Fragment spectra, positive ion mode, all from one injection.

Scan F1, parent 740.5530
309.2794 (100, C20H37O2+), 89.0599 (22, C4H9O2+), 133.0862 (11, C6H13O3+), 95.0855 (4), 69.0703 (4), 83.0859 (3), 81.0702 (3), 177.1126 (3), 97.1014 (2), 109.1013 (2)
Annotation?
C38H78NO12+; most likely C38H74O12 as [M+NH4]+. No structure assigned. Class: Fatty Acyls. RT = 490 s.
Possible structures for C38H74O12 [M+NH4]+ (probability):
CCCCCCCCC=CCCCCCCCC(=O)OCCOCCOCCOCCOCCOCCOCCOCCOCCOCCO (in silico) (0.22)
something else (0.78)

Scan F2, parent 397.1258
190.0324 (100, C10H8NOS+), 397.1259 (98, precursor), 212.0745 (37, C10H14NO2S+), 365.1000 (35, C17H21N2O3S2+), 244.1001 (18, C11H18NO3S+), 379.1140 (15, C18H23N2O3S2+), 180.0478 (12, C9H10NOS+), 218.0848 (6, C9H16NO3S+), 172.0760 (6, C11H10NO+), 207.0601 (5)
What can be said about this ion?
C18H25N2O4S2+; most likely C18H24N2O4S2 as [M+H]+. No structure assigned. RT = 337 s.
Possible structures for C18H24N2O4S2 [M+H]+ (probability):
COC(=O)C(C)(C)C(O)C1CSC(C2CSC(c3ccccc3O)=N2)N1 (in silico) (0.06)
COC(=O)C(C)CC(O)C1CSC(C2CSC(c3ccccc3O)=N2)N1 (in silico) (0.05)
COC(=O)CCCC(O)C1CSC(C2CSC(c3ccccc3O)=N2)N1 (in silico) (0.03)
something else (0.86)

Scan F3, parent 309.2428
309.2426 (100, precursor), 291.2320 (31, C19H31O2+), 93.0700 (13, C7H9+), 71.0859 (12, C5H11+), 81.0701 (12, C6H9+), 107.0856 (12, C8H11+), 95.0855 (11, C7H11+), 99.0805 (11, C6H11O+), 165.1276 (11, C11H17O+), 193.1589 (7, C13H21O+)
Annotation?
The ion is C19H33O3+. RT = 373 s

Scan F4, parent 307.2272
289.2166 (100, C19H29O2+), 307.2271 (35, precursor), 261.2217 (16, C18H29O+), 165.1275 (16, C11H17O+), 109.0650 (16, C7H9O+), 107.0856 (11, C8H11+), 81.0702 (9, C6H9+), 251.1642 (8), 95.0857 (7, C7H11+), 93.0700 (7, C7H9+)
What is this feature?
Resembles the [M+H-2H2O]+ spectrum of FA 18:2;O3 (m/z 293.2111); the precursor differs by +CH2. That gives C19H31O3+. Most simply one more CH2 (methylated form or homolog), position undetermined. Treat the relationship as a lead only. RT = 303 s

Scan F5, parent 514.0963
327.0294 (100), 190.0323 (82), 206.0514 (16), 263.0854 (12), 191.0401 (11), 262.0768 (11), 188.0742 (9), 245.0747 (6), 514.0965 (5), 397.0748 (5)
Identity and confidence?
No confident match or formula. RT = 342 s

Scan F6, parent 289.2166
289.2167 (100, precursor), 261.2225 (32, C18H29O+), 90.9772 (20), 107.0861 (19, C8H11+), 163.1130 (19), 81.0705 (18, C6H9+), 105.0708 (15, C8H9+), 95.0859 (14, C7H11+), 55.0550 (14, C4H7+), 121.1018 (13, C9H13+)
Annotation?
The ion is C19H29O2+. RT = 303 s

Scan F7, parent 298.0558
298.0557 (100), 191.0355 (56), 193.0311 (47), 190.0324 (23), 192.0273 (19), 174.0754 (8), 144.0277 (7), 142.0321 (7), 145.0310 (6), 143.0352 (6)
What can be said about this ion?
No confident match or formula. RT = 282 s

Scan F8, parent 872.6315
309.2794 (100, C20H37O2+), 89.0600 (34, C4H9O2+), 133.0862 (20, C6H13O3+), 353.3080 (5), 177.1133 (5, C8H17O4+), 95.0860 (4, C7H11+), 87.0446 (3), 69.0703 (3), 55.0550 (2), 67.0548 (2)
Best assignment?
C44H90NO15+; most likely C44H86O15 as [M+NH4]+. No structure assigned. RT = 486 s.
Possible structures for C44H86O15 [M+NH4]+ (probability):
CCCCCCCCC=CCCCCCCCC(=O)OCCOCCOCCOCCOCCOCCOCCOCCOCCOCCOCCOCCOCCO (in silico) (0.20)
something else (0.80)

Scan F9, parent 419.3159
71.0859 (100, C5H11+), 149.0235 (75, C8H5O3+), 85.1014 (69, C6H13+), 57.0704 (46, C4H9+), 167.0340 (7, C8H7O4+), 127.1481 (3), 204.1890 (3), 68.0071 (2), 68.0915 (2)
What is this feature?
Level 4: C26H43O4+. RT = 555 s

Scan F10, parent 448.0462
289.0105 (100, C13H9N2O2S2+), 261.0154 (62, C12H9N2OS2+), 219.9891 (44, C10H6NOS2+), 285.0697 (38, C15H13N2O2S+), 212.0378 (21, C9H10NO3S+), 448.0447 (7, precursor), 160.0429 (5, C6H10NO2S+), 184.0429 (5, C8H10NO2S+), 114.0376 (4), 237.0159 (4)
Which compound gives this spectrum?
C19H18N3O4S3+; most likely C19H17N3O4S3 as [M+H]+. No structure assigned. RT = 320 s

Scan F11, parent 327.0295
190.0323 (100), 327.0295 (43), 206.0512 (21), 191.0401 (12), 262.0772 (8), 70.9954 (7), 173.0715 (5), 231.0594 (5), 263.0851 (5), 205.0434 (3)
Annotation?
Unknown. RT = 343 s

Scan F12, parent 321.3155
321.3157 (100, precursor), 83.0857 (42, C6H11+), 95.0856 (39, C7H11+), 69.0703 (37, C5H9+), 97.1013 (35, C7H13+), 303.3051 (31, C22H39+), 81.0701 (28, C6H9+), 109.1013 (22, C8H13+), 111.1170 (20, C8H15+), 135.1169 (18, C10H15+)
Which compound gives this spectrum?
The ion is C22H41O+. Class: Fatty Acyls. RT = 542 s

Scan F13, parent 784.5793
309.2794 (100, C20H37O2+), 89.0600 (25, C4H9O2+), 133.0862 (15, C6H13O3+), 177.1123 (4, C8H17O4+), 83.0860 (3), 69.0703 (3), 81.0701 (3), 87.0443 (2), 95.0857 (2), 109.1014 (2)
What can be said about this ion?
C40H82NO13+; most likely C40H78O13 as [M+NH4]+. No structure assigned. RT = 488 s.
Possible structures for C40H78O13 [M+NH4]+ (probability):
CCCCCCCCC=CCCCCCCCC(=O)OCCOCCOCCOCCOCCOCCOCCOCCOCCOCCOCCO (in silico) (0.20)
something else (0.80)

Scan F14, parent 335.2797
89.0598 (100), 195.1228 (37, C8H19O5+), 133.0860 (37), 85.1014 (20, C6H13+), 71.0858 (18, C5H11+), 57.0704 (16, C4H9+), 271.0999 (14), 107.0701 (10, C4H11O3+), 151.0966 (7, C6H15O4+), 177.1120 (6)
Which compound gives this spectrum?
C18H39O5+; most likely C18H38O5 as [M+H]+. No structure assigned. Class: Organooxygen compounds. RT = 374 s.
Possible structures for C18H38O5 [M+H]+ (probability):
2-[2-[2-(2-decoxyethoxy)ethoxy]ethoxy]ethanol, CCCCCCCCCCOCCOCCOCCOCCO (0.30)
2-[2-[2-[2-(3-methylnonoxy)ethoxy]ethoxy]ethoxy]ethanol, CCCCCCC(C)CCOCCOCCOCCOCCO (0.07)
2-[2-[2-[2-(8-methylnonoxy)ethoxy]ethoxy]ethoxy]ethanol, CC(C)CCCCCCCOCCOCCOCCOCCO (0.06)
2-[2-[2-[2-(7-methylnonoxy)ethoxy]ethoxy]ethoxy]ethanol, CCC(C)CCCCCCOCCOCCOCCOCCO (0.03)
something else (0.54)

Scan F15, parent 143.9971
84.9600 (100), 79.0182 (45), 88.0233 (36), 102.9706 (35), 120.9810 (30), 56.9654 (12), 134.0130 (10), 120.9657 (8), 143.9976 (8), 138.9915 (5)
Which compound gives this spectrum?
No confident match or formula. RT = 405 s

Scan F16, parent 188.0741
188.0742 (100, precursor), 142.0687 (81, C7H12NS+), 73.0110 (75, C3H5S+), 119.0163 (37, C4H7O2S+), 101.0057 (33, C4H5OS+), 70.0656 (11, C4H8N+), 100.0218 (2), 102.0373 (2)
Best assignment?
The ion is C8H14NO2S+. Class: Carboxylic acids and derivatives. RT = 298 s

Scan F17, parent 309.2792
309.2794 (100, precursor), 69.0704 (23, C5H9+), 83.0859 (14, C6H11+), 55.0549 (11, C4H7+), 81.0703 (11, C6H9+), 95.0858 (11, C7H11+), 97.1013 (8, C7H13+), 67.0546 (8, C5H7+), 109.1014 (5, C8H13+), 99.0442 (4, C5H7O2+)
Best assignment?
The ion is C20H37O2+. RT = 482 s

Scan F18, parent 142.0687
142.0688 (100, precursor), 73.0111 (90, C3H5S+), 127.0453 (35), 113.9639 (16), 85.0109 (15, C4H5S+), 118.9678 (14), 131.9745 (11), 72.9375 (8), 114.0373 (8, C5H8NS+), 100.0215 (6, C4H6NS+)
Identity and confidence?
The ion is C7H12NS+. Possibly formed in the source. RT = 299 s

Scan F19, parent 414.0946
158.0096 (100, C6H8NS2+), 112.0217 (78, C5H6NS+), 277.0470 (61, C13H13N2OS2+), 178.0324 (51, C9H8NOS+), 414.0952 (32, precursor), 180.0482 (27, C9H10NOS+), 190.0324 (26, C10H8NOS+), 201.0664 (21, C11H9N2O2+), 396.0849 (17, C20H18N3O2S2+), 120.0445 (15, C7H6NO+)
Best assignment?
C20H20N3O3S2+; most likely C20H19N3O3S2 as [M+H]+. No structure assigned. RT = 310 s

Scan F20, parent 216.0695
216.0694 (100, precursor), 142.0688 (74, C7H12NS+), 73.0110 (66, C3H5S+), 188.0746 (42, C8H14NO2S+), 119.0163 (32, C4H7O2S+), 101.0061 (25, C4H5OS+), 70.0657 (11, C4H8N+), 170.0643 (10, C8H12NOS+), 151.9391 (10), 133.9265 (7)
Which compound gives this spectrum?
The ion is C9H14NO3S+. Class: Carboxylic acids and derivatives. RT = 281 s

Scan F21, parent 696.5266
309.2792 (100, C20H37O2+), 89.0599 (17, C4H9O2+), 133.0861 (10, C6H13O3+), 69.0702 (3), 81.0702 (2), 83.0857 (2)
What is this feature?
C36H74NO11+; most likely C36H70O11 as [M+NH4]+. No structure assigned. Class: Fatty Acyls. RT = 492 s.
Possible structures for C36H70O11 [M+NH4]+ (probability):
CCCCCCCCC=CCCCCCCCC(=O)OCCOCCOCCOCCOCCOCCOCCOCCOCCO (0.53)
something else (0.47)

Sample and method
Mass spectrometer: Q Exactive
Study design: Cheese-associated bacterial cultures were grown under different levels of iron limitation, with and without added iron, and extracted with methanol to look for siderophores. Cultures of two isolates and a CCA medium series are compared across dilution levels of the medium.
This injection: run type: standard
Project: Cheese culture extracts 20190516
Keywords: cheese, bacteria, siderophore
